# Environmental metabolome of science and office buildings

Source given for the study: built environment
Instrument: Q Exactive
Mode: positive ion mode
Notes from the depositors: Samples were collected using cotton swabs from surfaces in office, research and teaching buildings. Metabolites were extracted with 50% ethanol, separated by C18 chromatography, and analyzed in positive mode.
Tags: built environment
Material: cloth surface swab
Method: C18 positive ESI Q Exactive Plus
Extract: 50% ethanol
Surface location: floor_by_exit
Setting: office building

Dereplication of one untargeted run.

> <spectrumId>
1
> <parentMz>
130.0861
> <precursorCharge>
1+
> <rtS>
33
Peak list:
{84.044, 100} [C4H6NO+ (loss of C2H6O)]
{97.007, 47}
{130.086, 26} [C6H12NO2+ (precursor)]
{85.028, 26} [C4H5O2+ (loss of C2H7N)]
{120.023, 17}
{56.050, 15} [C3H6N+ (loss of C3H6O2)]
{85.065, 15} [C5H9O+ (loss of CH3NO)]
{103.054, 14}
{71.049, 14} [C4H7O+ (loss of C2H5NO)]
{84.081, 12} [C5H10N+ (loss of CH2O2)]
{70.065, 8} [C4H8N+ (loss of C2H4O2)]
{57.034, 6} [C3H5O+ (loss of C3H7NO)]
{87.044, 4} [C4H7O2+ (loss of C2H5N)]
{55.054, 4} [C4H7+ (loss of C2H5NO2)]
{113.059, 4}
{57.070, 4}
{88.076, 4}
{67.054, 4}
-> Composition C6H12NO2+; not identified further. Estimated probability 1.00.

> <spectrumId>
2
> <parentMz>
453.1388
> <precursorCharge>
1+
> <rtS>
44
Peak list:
{139.039, 100} [C7H7O3+]
{123.044, 40} [C7H7O2+]
{291.085, 20}
{165.054, 19} [C9H9O3+]
{413.264, 12}
{147.044, 11} [C9H7O2+]
{85.028, 4}
{163.038, 4}
{151.039, 4}
{167.947, 3}
{420.904, 3}
{69.033, 3}
{109.014, 3}
{109.979, 3}
-> C21H25O11+; most likely C21H24O11 as [M+H]+. No structure assigned. Likely class: Flavonoids. Estimated probability 0.97.
Candidates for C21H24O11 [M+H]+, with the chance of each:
  Catechin 7-O-glucopyranoside, OCC1OC(Oc2cc(O)c3c(c2)OC(c2ccc(O)c(O)c2)C(O)C3)C(O)C(O)C1O 50%
  Catechin-5-O-glucoside, OCC1OC(Oc2cc(O)cc3c2CC(O)C(c2ccc(O)c(O)c2)O3)C(O)C(O)C1O 17%
  Catechin 4'-O-glucopyranoside, OCC1OC(Oc2ccc(C3Oc4cc(O)cc(O)c4CC3O)cc2O)C(O)C(O)C1O 7%
  Catechin 3'-glucoside, OCC1OC(Oc2cc(C3Oc4cc(O)cc(O)c4CC3O)ccc2O)C(O)C(O)C1O 5%
  other 21%

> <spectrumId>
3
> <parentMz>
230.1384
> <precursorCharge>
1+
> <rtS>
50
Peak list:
{130.122, 100}
{72.081, 97}
{230.139, 96} [C11H20NO4+ (precursor)]
{116.070, 85}
{86.096, 79}
{107.085, 77} [C8H11+ (loss of C3H9NO4)]
{90.091, 67}
{97.065, 52} [C6H9O+ (loss of C5H11NO3)]
{81.070, 47} [C6H9+ (loss of C5H11NO4)]
{85.065, 35} [C5H9O+ (loss of C6H11NO3)]
{84.044, 34}
{191.049, 33}
{111.081, 33} [C7H11O+ (loss of C4H9NO3)]
{213.071, 30}
{175.018, 30}
{177.034, 30}
{173.039, 30}
{159.024, 29}
-> Composition C11H20NO4+; not identified further. Estimated probability 0.99.

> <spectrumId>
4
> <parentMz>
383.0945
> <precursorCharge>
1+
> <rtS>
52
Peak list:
{383.093, 100} [C15H20NaO10+ (precursor)]
{185.042, 21} [C6H10NaO5+ (loss of C9H10O5)]
{221.077, 15} [C10H14NaO4+ (loss of C5H6O6)]
{140.068, 13}
{220.070, 13} [C10H13NaO4+•]
{221.042, 5} [C9H10NaO5+ (loss of C6H10O5)]
{341.071, 3}
{56.961, 3}
{167.215, 3}
{125.095, 2}
-> C15H20NaO10+; most likely C15H20O10 as [M+Na]+. No structure assigned. Estimated probability 0.95.
Candidates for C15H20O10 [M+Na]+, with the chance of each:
  Benzoic acid + 1O, 2MeO, O-Hex, COc1cc(C(=O)OC2OC(CO)C(O)C(O)C2O)cc(OC)c1O 11%
  Glucosyringic acid, COc1cc(C(=O)O)cc(OC)c1OC1OC(CO)C(O)C(O)C1O 9%
  COc1cc(C(=O)OC2OC(CO)C(O)C(O)C2O)cc(O)c1OC 3%
  other 77%

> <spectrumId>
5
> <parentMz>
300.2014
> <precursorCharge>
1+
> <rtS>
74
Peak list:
{89.060, 100} [C4H9O2+]
{133.086, 55} [C6H13O3+ (loss of C6H17NO4)]
{74.096, 48}
{283.175, 43} [C12H27O7+ (loss of NH3)]
{177.112, 19}
{259.026, 11}
{227.175, 8}
{241.016, 6}
{259.066, 5}
{268.071, 5}
{195.123, 4}
{87.044, 4}
{281.135, 4}
{239.149, 4}
{100.112, 3}
{185.081, 3}
{284.178, 2}
{276.903, 2}
-> Composition C12H30NO7+; not identified further. Likely class: Organooxygen compounds. Estimated probability 1.00.

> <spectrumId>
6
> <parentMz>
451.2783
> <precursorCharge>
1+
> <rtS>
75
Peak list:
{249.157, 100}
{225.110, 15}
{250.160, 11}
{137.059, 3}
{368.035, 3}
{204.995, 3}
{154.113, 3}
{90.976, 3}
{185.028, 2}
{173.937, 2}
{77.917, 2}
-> No annotation.

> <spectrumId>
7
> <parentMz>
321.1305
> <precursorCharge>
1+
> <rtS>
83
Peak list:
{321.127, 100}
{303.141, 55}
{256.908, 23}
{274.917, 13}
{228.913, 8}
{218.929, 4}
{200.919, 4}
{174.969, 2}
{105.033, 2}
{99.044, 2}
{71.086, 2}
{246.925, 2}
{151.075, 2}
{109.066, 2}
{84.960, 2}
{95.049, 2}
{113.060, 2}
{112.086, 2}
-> Unknown.

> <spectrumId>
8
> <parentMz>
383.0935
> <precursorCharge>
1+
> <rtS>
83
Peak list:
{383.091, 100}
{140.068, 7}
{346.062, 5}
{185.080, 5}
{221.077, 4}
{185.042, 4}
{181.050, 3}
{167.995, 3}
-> Not annotated.

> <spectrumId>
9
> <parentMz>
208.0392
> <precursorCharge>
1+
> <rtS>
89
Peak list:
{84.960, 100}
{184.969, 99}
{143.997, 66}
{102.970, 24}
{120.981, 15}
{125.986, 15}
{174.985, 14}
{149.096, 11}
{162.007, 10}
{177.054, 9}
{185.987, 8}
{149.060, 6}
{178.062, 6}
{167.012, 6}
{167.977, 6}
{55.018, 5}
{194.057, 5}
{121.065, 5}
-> No annotation.

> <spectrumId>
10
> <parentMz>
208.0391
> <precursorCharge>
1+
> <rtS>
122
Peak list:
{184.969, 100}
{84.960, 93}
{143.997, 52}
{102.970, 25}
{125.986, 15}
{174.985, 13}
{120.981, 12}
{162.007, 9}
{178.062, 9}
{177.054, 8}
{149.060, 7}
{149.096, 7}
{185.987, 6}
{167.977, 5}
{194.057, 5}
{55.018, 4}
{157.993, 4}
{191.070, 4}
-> No confident match or formula.

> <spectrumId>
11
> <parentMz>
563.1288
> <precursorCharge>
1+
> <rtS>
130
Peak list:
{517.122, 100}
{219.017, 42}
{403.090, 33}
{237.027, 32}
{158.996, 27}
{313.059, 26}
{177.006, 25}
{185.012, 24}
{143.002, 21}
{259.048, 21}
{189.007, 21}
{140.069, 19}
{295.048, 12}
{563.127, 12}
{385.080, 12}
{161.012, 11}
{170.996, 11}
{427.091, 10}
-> Not annotated.

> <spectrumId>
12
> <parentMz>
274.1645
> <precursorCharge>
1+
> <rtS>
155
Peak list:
{160.060, 100} [C6H10NO4+ (loss of C7H14O)]
{114.055, 87}
{142.050, 77}
{222.083, 39}
{274.164, 35} [C13H24NO5+ (precursor)]
{158.996, 25}
{211.062, 24}
{87.044, 23} [C4H7O2+ (loss of C9H17NO3)]
{213.077, 22}
{177.007, 17}
{210.950, 16}
{147.117, 16} [C11H15+ (loss of C2H9NO5)]
{95.049, 13} [C6H7O+ (loss of C7H17NO4)]
{137.059, 12} [C8H9O2+ (loss of C5H15NO3)]
{153.090, 12} [C9H13O2+ (loss of C4H11NO3)]
{112.075, 11}
{97.065, 10} [C6H9O+ (loss of C7H15NO4)]
{128.107, 10}
-> Composition C13H24NO5+; not identified further. Estimated probability 0.93.
